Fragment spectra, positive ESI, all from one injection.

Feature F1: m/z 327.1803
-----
pico 58.065 intens. 158
pico 139.039 intens. 230 [C7H7O3+]
pico 153.055 intens. 999 [C8H9O3+]
pico 161.060 intens. 148 [C10H9O2+]
pico 179.070 intens. 152 [C10H11O3+]
pico 187.148 intens. 145 [C14H19+]
pico 193.086 intens. 250 [C11H13O3+]
pico 231.138 intens. 149 [C15H19O2+]
pico 249.148 intens. 188 [C15H21O3+]
pico 291.158 intens. 143
-----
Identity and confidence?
Ion C17H27O6+, likely [M+H]+ of C17H26O6; structure open. (p = 0.93). Eluted at 4.2 min.

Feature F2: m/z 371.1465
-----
pico 95.049 intens. 24 [C6H7O+]
pico 151.039 intens. 26 [C8H7O3+]
pico 193.047 intens. 120 [C8H10NaO4+]
pico 201.089 intens. 72 [C11H14NaO2+]
pico 226.090 intens. 54
pico 229.086 intens. 21 [C14H13O3+]
pico 253.122 intens. 26 [C17H17O2+]
pico 325.180 intens. 56
pico 353.180 intens. 25
pico 371.146 intens. 999 [C19H24NaO6+ (precursor)]
-----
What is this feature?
Ion C19H24NaO6+, likely [M+Na]+ of C19H24O6; structure open. (p = 0.96). Eluted at 4.2 min.

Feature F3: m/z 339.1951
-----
pico 81.070 intens. 157 [C6H9+]
pico 95.086 intens. 255 [C7H11+]
pico 109.101 intens. 156 [C8H13+]
pico 119.086 intens. 158 [C9H11+]
pico 133.101 intens. 312 [C10H13+]
pico 135.044 intens. 180 [C8H7O2+]
pico 149.096 intens. 202 [C10H13O+]
pico 151.039 intens. 457 [C8H7O3+]
pico 188.156 intens. 157 [C14H20+•]
pico 339.196 intens. 999 [C22H27O3+ (precursor)]
-----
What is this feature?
The ion is C22H27O3+. (p = 1.00). Eluted at 4.3 min.

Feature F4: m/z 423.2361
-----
pico 109.101 intens. 430 [C8H13+]
pico 121.101 intens. 542
pico 123.044 intens. 762 [C7H7O2+]
pico 145.101 intens. 507 [C11H13+]
pico 147.117 intens. 406 [C11H15+]
pico 187.148 intens. 588 [C14H19+]
pico 327.195 intens. 800 [C21H27O3+]
pico 345.206 intens. 574 [C21H29O4+]
pico 405.228 intens. 648 [C23H33O6+]
pico 423.237 intens. 999 [C23H35O7+ (precursor)]
-----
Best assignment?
Ion C23H35O7+, likely [M+H]+ of C23H34O7; structure open. (p = 0.92). Eluted at 4.5 min.

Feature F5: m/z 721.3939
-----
pico 123.044 intens. 191 [C7H7O2+]
pico 203.143 intens. 153 [C14H19O+]
pico 221.153 intens. 98 [C14H21O2+]
pico 297.185 intens. 172 [C20H25O2+]
pico 307.169 intens. 85 [C21H23O2+]
pico 315.195 intens. 177 [C20H27O3+]
pico 325.180 intens. 287 [C21H25O3+]
pico 343.190 intens. 664 [C21H27O4+]
pico 361.201 intens. 999 [C21H29O5+]
pico 362.202 intens. 143
-----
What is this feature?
The ion is C42H57O10+. Class: Prenol lipids. (p = 0.99). Eluted at 4.7 min.

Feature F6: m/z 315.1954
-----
pico 95.049 intens. 210 [C6H7O+]
pico 95.086 intens. 588 [C7H11+]
pico 119.086 intens. 218 [C9H11+]
pico 123.044 intens. 206 [C7H7O2+]
pico 133.101 intens. 269 [C10H13+]
pico 141.055 intens. 203 [C7H9O3+]
pico 173.133 intens. 241 [C13H17+]
pico 175.148 intens. 352 [C13H19+]
pico 297.185 intens. 365 [C20H25O2+]
pico 315.195 intens. 999 [C20H27O3+ (precursor)]
-----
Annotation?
The ion is C20H27O3+. (p = 1.00) May be an in-source fragment of F5. Eluted at 4.7 min.

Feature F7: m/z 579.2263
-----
pico 109.101 intens. 55 [C8H13+]
pico 307.013 intens. 730
pico 308.017 intens. 50
pico 334.074 intens. 57
pico 335.008 intens. 399
pico 363.076 intens. 159
pico 391.071 intens. 999
pico 392.075 intens. 148
pico 432.097 intens. 114 [C21H13FN6O4+•]
pico 579.227 intens. 279 [C28H29F2N8O4+ (precursor)]
-----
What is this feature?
Level 4: C28H29F2N8O4+. Eluted at 5.2 min.

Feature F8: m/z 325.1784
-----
pico 95.049 intens. 80 [C6H7O+]
pico 123.044 intens. 251 [C7H7O2+]
pico 185.132 intens. 71 [C14H17+]
pico 201.091 intens. 130 [C13H13O2+]
pico 203.143 intens. 86 [C14H19O+]
pico 215.143 intens. 68 [C15H19O+]
pico 279.174 intens. 151 [C20H23O+]
pico 297.185 intens. 74 [C20H25O2+]
pico 307.169 intens. 213 [C21H23O2+]
pico 325.180 intens. 999 [C21H25O3+ (precursor)]
-----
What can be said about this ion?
The ion is C21H25O3+. (p = 0.95). Eluted at 5.3 min.

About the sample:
Organism: Alternaria
Instrument: Q Exactive
Method: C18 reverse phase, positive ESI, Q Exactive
Extract: ethyl acetate
Material: fungal culture extract
Time: 3 weeks
Study: Chemical and Genetic Fungal Diversity
